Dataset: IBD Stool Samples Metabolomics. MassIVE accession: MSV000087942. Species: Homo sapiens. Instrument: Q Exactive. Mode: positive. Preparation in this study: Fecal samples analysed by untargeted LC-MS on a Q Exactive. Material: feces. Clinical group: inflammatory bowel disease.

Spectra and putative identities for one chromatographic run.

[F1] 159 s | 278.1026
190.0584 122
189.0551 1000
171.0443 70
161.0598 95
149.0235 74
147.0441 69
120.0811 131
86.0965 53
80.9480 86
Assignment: Ion C14H16NO5+, likely [M+H]+ of C14H15NO5; structure open. Class: Carboxylic acids and derivatives. Confidence 0.95.
Fragment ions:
189.0551 = C11H9O3+ loss of C3H7NO2
171.0443 = C11H7O2+ loss of C3H9NO3
161.0598 = C10H9O2+ loss of C4H7NO3
149.0235 = C8H5O3+ loss of C6H11NO2
147.0441 = C9H7O2+ loss of C5H9NO3
120.0811 = C8H10N+ loss of C6H6O5
Structure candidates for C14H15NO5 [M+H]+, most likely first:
CC(NC(=O)C=CC=Cc1ccc(O)c(O)c1)C(=O)O (in silico), p=0.15
CC(NC(=O)C=CC=Cc1cc(O)cc(O)c1)C(=O)O (in silico), p=0.05
not listed, p=0.80

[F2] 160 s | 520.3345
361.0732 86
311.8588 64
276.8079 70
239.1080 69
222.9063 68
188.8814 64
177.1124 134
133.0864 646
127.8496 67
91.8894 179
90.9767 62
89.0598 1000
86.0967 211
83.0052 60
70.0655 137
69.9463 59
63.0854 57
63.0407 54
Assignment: Ion formula C22H50NO12+; adduct and structure open. Class: Organooxygen compounds. Confidence 0.98.
Fragment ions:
239.1080 = C16H15O2+
177.1124 = C8H17O4+
133.0864 = C6H13O3+
89.0598 = C4H9O2+

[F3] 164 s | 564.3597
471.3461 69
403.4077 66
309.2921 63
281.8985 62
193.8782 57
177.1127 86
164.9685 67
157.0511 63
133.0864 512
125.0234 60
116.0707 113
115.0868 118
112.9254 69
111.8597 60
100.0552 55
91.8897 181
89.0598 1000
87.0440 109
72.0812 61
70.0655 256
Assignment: Ion formula C24H54NO13+; adduct and structure open. Confidence 0.97.
Fragment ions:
177.1127 = C8H17O4+
133.0864 = C6H13O3+
125.0234 = C6H5O3+
89.0598 = C4H9O2+
87.0440 = C4H7O2+

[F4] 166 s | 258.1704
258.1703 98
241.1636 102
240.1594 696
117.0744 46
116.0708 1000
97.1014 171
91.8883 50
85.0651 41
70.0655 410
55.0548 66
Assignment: Ion C13H24NO4+, likely [M+H]+ of C13H23NO4; structure open. Class: Carboxylic acids and derivatives. Confidence 0.78.
Fragment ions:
258.1703 = C13H24NO4+ precursor
240.1594 = C13H22NO3+ loss of H2O
116.0708 = C5H10NO2+ loss of C8H14O2
97.1014 = C7H13+ loss of C6H11NO4
85.0651 = C5H9O+ loss of C8H15NO3
70.0655 = C4H8N+ loss of C9H16O4
55.0548 = C4H7+
Structure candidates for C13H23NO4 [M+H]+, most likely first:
CCCCCC(O)CC(=O)N1CCCC1C(=O)O (in silico), p=0.15
not listed, p=0.85

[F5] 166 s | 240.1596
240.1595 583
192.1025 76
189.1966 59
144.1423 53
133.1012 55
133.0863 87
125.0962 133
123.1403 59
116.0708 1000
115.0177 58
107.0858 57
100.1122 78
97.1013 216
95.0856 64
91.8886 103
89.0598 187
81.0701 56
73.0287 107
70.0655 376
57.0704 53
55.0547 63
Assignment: Ion formula C13H22NO3+; adduct and structure open. Confidence 1.00.
Fragment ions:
240.1595 = C13H22NO3+ precursor
192.1025 = C11H14NO2+ loss of C2H8O
133.1012 = C10H13+ loss of C3H9NO3
125.0962 = C8H13O+ loss of C5H9NO2
116.0708 = C5H10NO2+ loss of C8H12O
107.0858 = C8H11+ loss of C5H11NO3
100.1122 = C6H14N+ loss of C7H8O3
97.1013 = C7H13+ loss of C6H9NO3
95.0856 = C7H11+ loss of C6H11NO3
81.0701 = C6H9+ loss of C7H13NO3
73.0287 = C3H5O2+ loss of C10H17NO
70.0655 = C4H8N+ loss of C9H14O3
57.0704 = C4H9+ loss of C9H13NO3
55.0547 = C4H7+ loss of C9H15NO3

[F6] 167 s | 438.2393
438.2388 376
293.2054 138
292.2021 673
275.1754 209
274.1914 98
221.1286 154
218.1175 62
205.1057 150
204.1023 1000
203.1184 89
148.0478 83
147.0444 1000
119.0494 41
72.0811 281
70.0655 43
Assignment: Neutral formula C25H31N3O4 ([M+H]+); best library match Dicoumaroyl Spermidine, SMILES O=C(C=Cc1ccc(O)cc1)NCCCCNCCCNC(=O)C=Cc1ccc(O)cc1. Class: Benzenoids > Benzene and substituted derivatives.
Fragment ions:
438.2388 = C25H32N3O4+ precursor
292.2021 = C16H26N3O2+ loss of C9H6O2
275.1754 = C16H23N2O2+ loss of C9H9NO2
274.1914 = C16H24N3O+ loss of C9H8O3
221.1286 = C12H17N2O2+ from *NCCCNC(=O)C=Cc1ccc(O)cc1
204.1023 = C12H14NO2+ from *CCCNC(=O)C=Cc1ccc(O)cc1
203.1184 = C12H15N2O+
147.0444 = C9H7O2+ coumaroyl acylium
119.0494 = C8H7O+ from *C=Cc1ccc(O)cc1
72.0811 = C4H10N+

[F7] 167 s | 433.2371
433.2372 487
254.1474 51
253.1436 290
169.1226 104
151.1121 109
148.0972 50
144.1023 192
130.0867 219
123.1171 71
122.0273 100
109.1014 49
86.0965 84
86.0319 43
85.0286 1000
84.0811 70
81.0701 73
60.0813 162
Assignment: Ion C20H37N2O6S+, likely [M+H]+ of C20H36N2O6S; structure open. Confidence 0.92.
Fragment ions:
433.2372 = C20H37N2O6S+ precursor
253.1436 = C14H21O4+ loss of C6H16N2O2S
169.1226 = C10H17O2+
151.1121 = C10H15O+
148.0972 = C6H14NO3+
144.1023 = C7H14NO2+
130.0867 = C6H12NO2+
123.1171 = C9H15+
122.0273 = C3H8NO2S+
109.1014 = C8H13+
86.0965 = C5H12N+
85.0286 = C4H5O2+
84.0811 = C5H10N+
81.0701 = C6H9+
60.0813 = C3H10N+
Structure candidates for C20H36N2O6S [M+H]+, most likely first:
CCCCCC=CC(CC(=O)OC(CC(=O)[O-])C[N+](C)(C)C)SCC(N)C(=O)O (in silico), p=0.14
CCCCCC=CC(CC(=O)OC(CCC(=O)[O-])[N+](C)(C)C)SCC(N)C(=O)O (in silico), p=0.03
not listed, p=0.83

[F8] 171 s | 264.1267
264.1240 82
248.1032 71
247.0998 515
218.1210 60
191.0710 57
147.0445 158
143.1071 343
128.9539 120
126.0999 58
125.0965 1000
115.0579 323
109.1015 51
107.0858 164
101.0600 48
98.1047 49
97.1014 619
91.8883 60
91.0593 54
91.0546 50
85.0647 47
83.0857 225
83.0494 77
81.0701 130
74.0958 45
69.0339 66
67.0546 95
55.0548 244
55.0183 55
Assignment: Ion formula C11H22NO4S+; adduct and structure open. Class: Carboxylic acids and derivatives. Confidence 1.00.
Fragment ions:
264.1240 = C11H22NO4S+ precursor
247.0998 = C11H19O4S+ loss of NH3
218.1210 = C10H20NO2S+ loss of CH2O2
143.1071 = C8H15O2+ loss of C3H7NO2S
125.0965 = C8H13O+ loss of C3H9NO3S
115.0579 = C6H11S+ loss of C5H11NO4
109.1015 = C8H13+ loss of C3H9NO4S
107.0858 = C8H11+ loss of C3H11NO4S
101.0600 = C5H9O2+ loss of C6H13NO2S
97.1014 = C7H13+ loss of C4H9NO4S
91.0546 = C7H7+ loss of C4H15NO4S
85.0647 = C5H9O+ loss of C6H13NO3S
83.0857 = C6H11+ loss of C5H11NO4S
83.0494 = C5H7O+ loss of C6H15NO3S
81.0701 = C6H9+ loss of C5H13NO4S
74.0958 = C4H12N+ loss of C7H10O4S
69.0339 = C4H5O+ loss of C7H17NO3S
67.0546 = C5H7+ loss of C6H15NO4S
55.0548 = C4H7+
55.0183 = C3H3O+

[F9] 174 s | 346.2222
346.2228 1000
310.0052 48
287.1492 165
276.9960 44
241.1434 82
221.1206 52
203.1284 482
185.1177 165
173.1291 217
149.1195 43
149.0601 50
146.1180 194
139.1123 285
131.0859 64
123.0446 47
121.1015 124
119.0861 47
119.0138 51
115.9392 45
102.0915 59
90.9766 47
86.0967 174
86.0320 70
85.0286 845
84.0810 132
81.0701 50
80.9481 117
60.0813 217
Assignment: Fragments are those of a acylcarnitine. Mass fits CAR 10:1;O2, C17H31NO6, as [M+H]+. Only the carbons, unsaturation and extra oxygens of the chain are known.
Fragment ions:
346.2228 = C17H32NO6+ precursor
287.1492 = C14H23O6+ loss of C3H9N
241.1434 = C13H21O4+ loss of C4H11NO2
203.1284 = C10H19O4+ loss of C7H13NO2
185.1177 = C10H17O3+ loss of C7H15NO3
149.0601 = C9H9O2+ loss of C8H23NO4
146.1180 = C7H16NO2+
139.1123 = C9H15O+
131.0859 = C10H11+
123.0446 = C7H7O2+
121.1015 = C9H13+
119.0861 = C9H11+
102.0915 = C5H12NO+
86.0967 = C5H12N+
85.0286 = C4H5O2+
84.0810 = C5H10N+
81.0701 = C6H9+
60.0813 = C3H10N+

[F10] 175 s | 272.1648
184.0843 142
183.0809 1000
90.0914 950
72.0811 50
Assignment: Ion C17H22NO2+, likely [M+H]+ of C17H21NO2; structure open. Class: Benzene and substituted derivatives. Confidence 0.95.
Fragment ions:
183.0809 = C13H11O+ loss of C4H11NO
90.0914 = C4H12NO+ loss of C13H10O
72.0811 = C4H10N+
Structure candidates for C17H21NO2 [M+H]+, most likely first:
CN(C)CCOC(c1ccccc1)c1ccccc1O (in silico), p=0.17
not listed, p=0.83

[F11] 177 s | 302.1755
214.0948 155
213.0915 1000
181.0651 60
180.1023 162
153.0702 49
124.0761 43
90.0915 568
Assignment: Ion C18H24NO3+, likely [M+H]+ of C18H23NO3; structure open. Class: Benzene and substituted derivatives. Confidence 0.97.
Fragment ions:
213.0915 = C14H13O2+ loss of C4H11NO
180.1023 = C10H14NO2+ loss of C8H10O
153.0702 = C12H9+ loss of C6H15NO3
124.0761 = C7H10NO+ loss of C11H14O2
90.0915 = C4H12NO+

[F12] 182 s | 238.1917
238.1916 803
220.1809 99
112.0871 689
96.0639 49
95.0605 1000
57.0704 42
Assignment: Ion C13H24N3O+, likely [M+H]+ of C13H23N3O; structure open. Class: Fatty Acyls. Confidence 0.99.
Fragment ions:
238.1916 = C13H24N3O+ precursor
220.1809 = C13H22N3+ loss of H2O
112.0871 = C5H10N3+ loss of C8H14O
95.0605 = C5H7N2+ loss of C8H17NO
57.0704 = C4H9+ loss of C9H15N3O

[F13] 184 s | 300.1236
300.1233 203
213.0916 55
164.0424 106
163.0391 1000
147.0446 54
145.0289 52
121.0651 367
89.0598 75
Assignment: C17H17NO4, seen as [M+H]+. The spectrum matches n-trans-caffeoyltyramine, O=C(C=Cc1ccc(O)c(O)c1)NCCc1ccc(O)cc1 (MSI level 2). (Cinnamic acids and derivatives).
Fragment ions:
300.1233 = C17H18NO4+ precursor
163.0391 = C9H7O3+ caffeoyl acylium
145.0289 = C9H5O2+ loss of C8H13NO2
121.0651 = C8H9O+ from *CCc1ccc(O)cc1

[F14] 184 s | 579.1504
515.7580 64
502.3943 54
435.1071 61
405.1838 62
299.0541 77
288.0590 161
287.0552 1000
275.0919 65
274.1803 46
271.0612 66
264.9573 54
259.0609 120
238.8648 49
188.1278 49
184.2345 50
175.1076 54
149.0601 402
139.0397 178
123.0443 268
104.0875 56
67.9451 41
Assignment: Ion formula C30H27O12+; adduct and structure open. Confidence 0.96.
Fragment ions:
435.1071 = C24H19O8+ loss of C6H8O4
287.0552 = C15H11O6+
275.0919 = C15H15O5+
271.0612 = C15H11O5+
259.0609 = C14H11O5+
149.0601 = C9H9O2+
139.0397 = C7H7O3+
123.0443 = C7H7O2+

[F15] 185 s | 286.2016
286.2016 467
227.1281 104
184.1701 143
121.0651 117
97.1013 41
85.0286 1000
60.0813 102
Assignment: Lipid: CAR 8:1 (C15H27NO4, [M+H]+).
Fragment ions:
286.2016 = C15H28NO4+ precursor
227.1281 = C12H19O4+ loss of C3H9N
184.1701 = C11H22NO+ loss of C4H6O3
121.0651 = C8H9O+ loss of C7H19NO3
97.1013 = C7H13+ loss of C8H15NO4
85.0286 = C4H5O2+
60.0813 = C3H10N+

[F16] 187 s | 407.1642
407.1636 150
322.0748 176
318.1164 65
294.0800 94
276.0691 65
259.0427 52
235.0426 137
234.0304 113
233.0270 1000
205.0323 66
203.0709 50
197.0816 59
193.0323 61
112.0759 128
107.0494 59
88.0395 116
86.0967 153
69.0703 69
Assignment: Ion C20H27N2O5S+, likely [M+H]+ of C20H26N2O5S; structure open. Class: Carboxylic acids and derivatives. Confidence 0.96.
Fragment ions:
407.1636 = C20H27N2O5S+ precursor
322.0748 = C15H16NO5S+ loss of C5H11N
318.1164 = C17H20NO3S+ loss of C3H7NO2
294.0800 = C14H16NO4S+ loss of C6H11NO
276.0691 = C14H14NO3S+ loss of C6H13NO2
259.0427 = C14H11O3S+ loss of C6H16N2O2
235.0426 = C12H11O3S+ loss of C8H16N2O2
233.0270 = C12H9O3S+ loss of C8H18N2O2
205.0323 = C11H9O2S+
203.0709 = C12H11O3+
197.0816 = C10H13O4+
193.0323 = C10H9O2S+
112.0759 = C6H10NO+
107.0494 = C7H7O+
88.0395 = C3H6NO2+
86.0967 = C5H12N+
69.0703 = C5H9+

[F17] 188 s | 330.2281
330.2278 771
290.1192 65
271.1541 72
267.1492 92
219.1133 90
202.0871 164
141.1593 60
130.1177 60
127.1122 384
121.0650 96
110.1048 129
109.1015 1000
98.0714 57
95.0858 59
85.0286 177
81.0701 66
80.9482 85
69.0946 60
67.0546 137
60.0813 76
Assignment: Ion formula C17H32NO5+; adduct and structure open. Confidence 1.00.
Fragment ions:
330.2278 = C17H32NO5+ precursor
271.1541 = C14H23O5+ loss of C3H9N
127.1122 = C8H15O+
121.0650 = C8H9O+
109.1015 = C8H13+
95.0858 = C7H11+
85.0286 = C4H5O2+
81.0701 = C6H9+
67.0546 = C5H7+
60.0813 = C3H10N+

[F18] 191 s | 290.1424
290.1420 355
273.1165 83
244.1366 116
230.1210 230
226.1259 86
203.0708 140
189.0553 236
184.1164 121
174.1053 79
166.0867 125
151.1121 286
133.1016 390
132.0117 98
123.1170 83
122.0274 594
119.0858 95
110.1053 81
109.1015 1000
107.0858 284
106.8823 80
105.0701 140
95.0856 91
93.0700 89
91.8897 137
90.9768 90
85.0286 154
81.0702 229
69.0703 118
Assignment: Ion C13H24NO4S+, likely [M+H]+ of C13H23NO4S; structure open. Class: Carboxylic acids and derivatives. Confidence 0.85.
Fragment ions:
290.1420 = C13H24NO4S+ precursor
273.1165 = C13H21O4S+ loss of NH3
244.1366 = C12H22NO2S+ loss of CH2O2
230.1210 = C11H20NO2S+ loss of C2H4O2
226.1259 = C12H20NOS+ loss of CH2O2 + H2O
184.1164 = C10H18NS+ loss of C3H6O4
166.0867 = C9H12NO2+ loss of C4H12O2S
151.1121 = C10H15O+ loss of C3H9NO3S
133.1016 = C10H13+ loss of C3H11NO4S
132.0117 = C4H6NO2S+ loss of C9H18O2
123.1170 = C9H15+ loss of C4H9NO4S
122.0274 = C3H8NO2S+ loss of C10H16O2
119.0858 = C9H11+ loss of C4H13NO4S
109.1015 = C8H13+ loss of C5H11NO4S
107.0858 = C8H11+ loss of C5H13NO4S
105.0701 = C8H9+ loss of C5H15NO4S
95.0856 = C7H11+ loss of C6H13NO4S
93.0700 = C7H9+ loss of C6H15NO4S
85.0286 = C4H5O2+
81.0702 = C6H9+
69.0703 = C5H9+

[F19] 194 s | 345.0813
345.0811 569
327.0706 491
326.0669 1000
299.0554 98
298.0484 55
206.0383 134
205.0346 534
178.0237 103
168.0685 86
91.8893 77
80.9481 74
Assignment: Unknown.

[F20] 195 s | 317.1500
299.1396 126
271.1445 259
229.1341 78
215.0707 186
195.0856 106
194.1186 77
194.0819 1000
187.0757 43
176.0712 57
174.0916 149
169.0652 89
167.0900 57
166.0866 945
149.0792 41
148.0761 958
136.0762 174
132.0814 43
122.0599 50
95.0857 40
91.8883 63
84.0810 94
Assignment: Ion C17H21N2O4+, likely [M+H]+ of C17H20N2O4; structure open. Confidence 0.83.
Fragment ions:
299.1396 = C17H19N2O3+ loss of H2O
271.1445 = C16H19N2O2+ loss of CH2O2
229.1341 = C14H17N2O+ loss of C3H4O3
215.0707 = C13H11O3+ loss of C4H10N2O
194.1186 = C11H16NO2+ loss of C6H5NO2
194.0819 = C10H12NO3+ loss of C7H9NO
187.0757 = C12H11O2+ loss of C5H10N2O2
176.0712 = C10H10NO2+ loss of C7H11NO2
174.0916 = C11H12NO+ loss of C6H9NO3
169.0652 = C12H9O+ loss of C5H12N2O3
166.0866 = C9H12NO2+ loss of C8H9NO2
148.0761 = C9H10NO+ loss of C8H11NO3
136.0762 = C8H10NO+ loss of C9H11NO3
132.0814 = C9H10N+ loss of C8H11NO4
122.0599 = C7H8NO+ loss of C10H13NO3
95.0857 = C7H11+
84.0810 = C5H10N+
Structure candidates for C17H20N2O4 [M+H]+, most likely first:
Cc1c(C=O)[nH]c(Cc2[nH]c(C=O)c(C)c2CCC(=O)O)c1C (in silico), p=0.13
Cc1c(C=O)[nH]c(Cc2[nH]c(C=O)c(CCC(=O)O)c2C)c1C (in silico), p=0.03
not listed, p=0.84
